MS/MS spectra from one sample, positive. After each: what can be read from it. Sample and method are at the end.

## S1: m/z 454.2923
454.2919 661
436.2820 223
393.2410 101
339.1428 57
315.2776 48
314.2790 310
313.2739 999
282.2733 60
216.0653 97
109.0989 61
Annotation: LPE 16:0, C21H44NO7P, [M+H]+; lysophosphatidylethanolamine by its class-specific fragments. Branching and the place of the chain on the backbone are not determined. Elutes at 5.8 min.
Peak assignments: 313.2739 = C19H37O3+ | 393.2410 = C19H38O6P+ loss of C2H7NO | 436.2820 = C21H43NO6P+ loss of H2O | 454.2919 = C21H45NO7P+ (precursor)

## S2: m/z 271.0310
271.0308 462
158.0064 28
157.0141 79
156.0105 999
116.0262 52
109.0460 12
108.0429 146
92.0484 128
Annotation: C9H10N4O2S2, seen as [M+H]+. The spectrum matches sulfamethizole, Cc1nnc(NS(=O)(=O)c2ccc(N)cc2)s1 (MSI level 2). (Benzenoids / Benzene and substituted derivatives). Elutes at 2.5 min.
Peak assignments: 92.0484 = C6H6N+ (piece *c1ccc(N)cc1) | 108.0429 = C4H4N4+• | 156.0105 = C6H6NO2S+ (piece *S(=O)(=O)c1ccc(N)cc1) | 271.0308 = C9H11N4O2S2+ (precursor)

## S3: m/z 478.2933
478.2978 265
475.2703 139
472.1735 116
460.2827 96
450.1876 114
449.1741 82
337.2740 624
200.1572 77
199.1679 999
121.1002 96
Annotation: Fragments are those of a lysophosphatidylethanolamine. Mass fits LPE 18:2, C23H44NO7P, as [M+H]+. The chain is known only by its carbons and double bonds. Elutes at 5.6 min.
Peak assignments: 121.1002 = C9H13+ | 199.1679 = C12H23O2+ | 337.2740 = C21H37O3+ | 460.2827 = C23H43NO6P+ loss of H2O

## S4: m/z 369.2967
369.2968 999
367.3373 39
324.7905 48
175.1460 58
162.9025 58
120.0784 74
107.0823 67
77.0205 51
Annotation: Ion C20H42NaO4+, likely [M+Na]+ of C20H42O4; structure open. Class: Organooxygen compounds. This ion alone may not settle the call. Estimated probability 0.91. Elutes at 7.3 min.

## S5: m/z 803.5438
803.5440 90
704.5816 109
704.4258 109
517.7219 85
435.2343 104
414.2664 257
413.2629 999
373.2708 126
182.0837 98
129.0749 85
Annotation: The ion is C48H76NaO8+. Estimated probability 0.95. Elutes at 5.1 min.
Peak assignments: 413.2629 = C24H38NaO4+ | 704.4258 = C41H61NaO8+• | 803.5440 = C48H76NaO8+ (precursor)

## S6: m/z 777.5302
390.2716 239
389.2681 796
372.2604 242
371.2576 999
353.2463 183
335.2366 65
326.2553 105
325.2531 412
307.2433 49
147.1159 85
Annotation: The ion is C48H73O8+. Estimated probability 1.00. Elutes at 5.1 min.
Peak assignments: 147.1159 = C11H15+ | 307.2433 = C23H31+ | 325.2531 = C23H33O+ | 335.2366 = C24H31O+ | 353.2463 = C24H33O2+ | 371.2576 = C24H35O3+ | 389.2681 = C24H37O4+

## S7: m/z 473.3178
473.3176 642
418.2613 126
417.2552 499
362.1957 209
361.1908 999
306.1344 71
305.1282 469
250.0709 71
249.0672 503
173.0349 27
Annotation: Ion C29H46O3P+, likely [M+H]+ of C29H45O3P; structure open. Class: Benzene and substituted derivatives. Estimated probability 0.94. Elutes at 8.4 min.
Peak assignments: 249.0672 = C13H14O3P+ | 305.1282 = C17H22O3P+ | 361.1908 = C21H30O3P+ | 417.2552 = C25H38O3P+ loss of C4H8 | 473.3176 = C29H46O3P+ (precursor)
Structure candidates for C29H45O3P [M+H]+, most likely first: 0.25 CC(C)(C)c1ccc(OP(C)(=O)Oc2ccc(C(C)(C)C)cc2C(C)(C)C)c(C(C)(C)C)c1 | 0.14 bis(2,4-ditert-butylphenyl) methyl phosphite, COP(Oc1ccc(C(C)(C)C)cc1C(C)(C)C)Oc1ccc(C(C)(C)C)cc1C(C)(C)C | 0.11 Cc1cc(C(C)(C)C)c(OP(O)Oc2ccc(C(C)(C)C)cc2C(C)(C)C)c(C(C)(C)C)c1 | 0.50 none of these

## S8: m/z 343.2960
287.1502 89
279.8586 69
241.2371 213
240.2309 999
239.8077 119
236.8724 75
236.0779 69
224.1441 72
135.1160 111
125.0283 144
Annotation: The ion is C19H39N2O3+. Class: Carboxylic acids and derivatives. Estimated probability 0.98. Elutes at 4.7 min.
Peak assignments: 135.1160 = C10H15+ | 240.2309 = C15H30NO+

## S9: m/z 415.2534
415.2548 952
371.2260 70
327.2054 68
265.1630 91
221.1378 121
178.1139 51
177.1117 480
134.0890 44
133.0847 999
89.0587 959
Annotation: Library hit: Nonaethylene glycol; C18H38O10; [M+H]+; OCCOCCOCCOCCOCCOCCOCCOCCOCCO. Class: Organic oxygen compounds / Organooxygen compounds. Elutes at 2.6 min.
Peak assignments: 89.0587 = C4H9O2+ (piece *CCOCCO) | 133.0847 = C6H13O3+ (piece *CCOCCOCCO) | 177.1117 = C8H17O4+ (piece *CCOCCOCCOCCO) | 221.1378 = C10H21O5+ (piece *CCOCCOCCOCCOCCO) | 265.1630 = C12H25O6+ (piece *CCOCCOCCOCCOCCOCCO) | 371.2260 = C16H35O9+ loss of C2H4O | 415.2548 = C18H39O10+ (precursor)

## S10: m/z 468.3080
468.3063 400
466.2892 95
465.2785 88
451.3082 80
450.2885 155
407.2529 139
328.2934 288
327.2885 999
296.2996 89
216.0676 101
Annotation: Lipid: LPE 17:0 (C22H46NO7P, [M+H]+). The spectrum gives chain length, not branching or attachment site. Elutes at 6.1 min.
Peak assignments: 327.2885 = C20H39O3+ | 407.2529 = C20H40O6P+ loss of C2H7NO | 468.3063 = C22H47NO7P+ (precursor)

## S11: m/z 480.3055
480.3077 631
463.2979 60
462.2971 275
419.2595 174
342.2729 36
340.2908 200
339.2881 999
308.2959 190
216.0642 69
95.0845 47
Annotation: Level 3: LPE 18:1 | C23H46NO7P | [M+H]+. Elutes at 6.0 min.
Peak assignments: 95.0845 = C7H11+ | 308.2959 = C20H38NO+ | 339.2881 = C21H39O3+ | 462.2971 = C23H45NO6P+ loss of H2O | 480.3077 = C23H47NO7P+ (precursor)

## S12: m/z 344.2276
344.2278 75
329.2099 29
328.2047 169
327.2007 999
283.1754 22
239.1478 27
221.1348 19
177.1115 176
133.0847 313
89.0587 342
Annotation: C14H30O8, seen as [M+NH4]+; assigned to heptaethylene glycol, OCCOCCOCCOCCOCCOCCOCCO. Class: Organooxygen compounds. Estimated probability 0.97. Elutes at 2.4 min.
Peak assignments: 89.0587 = C4H9O2+ (piece *CCOCCO) | 133.0847 = C6H13O3+ (piece *CCOCCOCCO) | 177.1115 = C8H17O4+ (piece *CCOCCOCCOCCO) | 327.2007 = C14H31O8+ loss of NH3 | 344.2278 = C14H34NO8+ (precursor)
Structure candidates for C14H30O8 [M+NH4]+, most likely first: 0.97 heptaethylene glycol, OCCOCCOCCOCCOCCOCCOCCO | 0.03 none of these

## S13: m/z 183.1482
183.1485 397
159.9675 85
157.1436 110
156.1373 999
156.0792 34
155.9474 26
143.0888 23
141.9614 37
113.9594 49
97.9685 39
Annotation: Ion C10H19N2O+, likely [M+H]+ of C10H18N2O; structure open. Estimated probability 0.90. Elutes at 3.2 min.
Peak assignments: 156.1373 = C9H18NO+ loss of HCN | 183.1485 = C10H19N2O+ (precursor)

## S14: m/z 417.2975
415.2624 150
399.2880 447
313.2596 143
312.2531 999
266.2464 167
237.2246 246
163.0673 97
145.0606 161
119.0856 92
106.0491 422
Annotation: Ion C21H41N2O6+, likely [M+H]+ of C21H40N2O6; structure open. Class: Carboxylic acids and derivatives. Estimated probability 0.94. Elutes at 5.6 min.
Peak assignments: 106.0491 = C3H8NO3+ | 119.0856 = C9H11+ | 145.0606 = C5H9N2O3+ | 266.2464 = C17H32NO+ | 312.2531 = C18H34NO3+
Structure candidates for C21H40N2O6 [M+H]+, most likely first: 0.20 CCCCCCCCCCCCCC(O)CC(=O)NCC(=O)NC(CO)C(=O)O (in silico) | 0.04 CC(C)CCCCCCCCCCC(O)CC(=O)NCC(=O)NC(CO)C(=O)O (in silico) | 0.76 none of these

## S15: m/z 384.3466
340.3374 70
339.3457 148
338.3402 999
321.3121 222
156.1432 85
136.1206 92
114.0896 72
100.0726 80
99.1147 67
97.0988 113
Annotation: The ion is C23H46NO3+. Estimated probability 0.99. Elutes at 7.7 min.
Peak assignments: 338.3402 = C22H44NO+ loss of CH2O2

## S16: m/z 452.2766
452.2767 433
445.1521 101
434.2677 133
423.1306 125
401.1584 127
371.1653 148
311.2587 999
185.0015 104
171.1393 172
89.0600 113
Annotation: Fragments are those of a lysophosphatidylethanolamine. Mass fits LPE 16:1, C21H42NO7P, as [M+H]+. Double-bond position and branching are not determined. Elutes at 5.4 min.
Peak assignments: 89.0600 = C4H9O2+ | 311.2587 = C19H35O3+ | 434.2677 = C21H41NO6P+ loss of H2O | 452.2767 = C21H43NO7P+ (precursor)

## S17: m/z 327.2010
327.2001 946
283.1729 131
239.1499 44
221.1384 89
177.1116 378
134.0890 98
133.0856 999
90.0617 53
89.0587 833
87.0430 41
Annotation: The ion is C14H31O8+. Class: Organooxygen compounds. Estimated probability 1.00. Elutes at 2.4 min.
Peak assignments: 87.0430 = C4H7O2+ | 89.0587 = C4H9O2+ | 133.0856 = C6H13O3+ | 177.1116 = C8H17O4+ | 221.1384 = C10H21O5+ | 239.1499 = C10H23O6+ loss of C4H8O2 | 283.1729 = C12H27O7+ loss of C2H4O | 327.2001 = C14H31O8+ (precursor)

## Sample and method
Sample origin: Homo sapiens
Instrument: maXis impact HD
Preparation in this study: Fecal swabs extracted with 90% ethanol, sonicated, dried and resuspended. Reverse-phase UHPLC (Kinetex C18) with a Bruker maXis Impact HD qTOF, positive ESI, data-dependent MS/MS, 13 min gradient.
Material: stool (fecal swab)
Method: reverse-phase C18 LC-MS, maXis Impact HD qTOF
Extract: 90% ethanol-water
Title: American Gut Phase 1 - Metabolomics
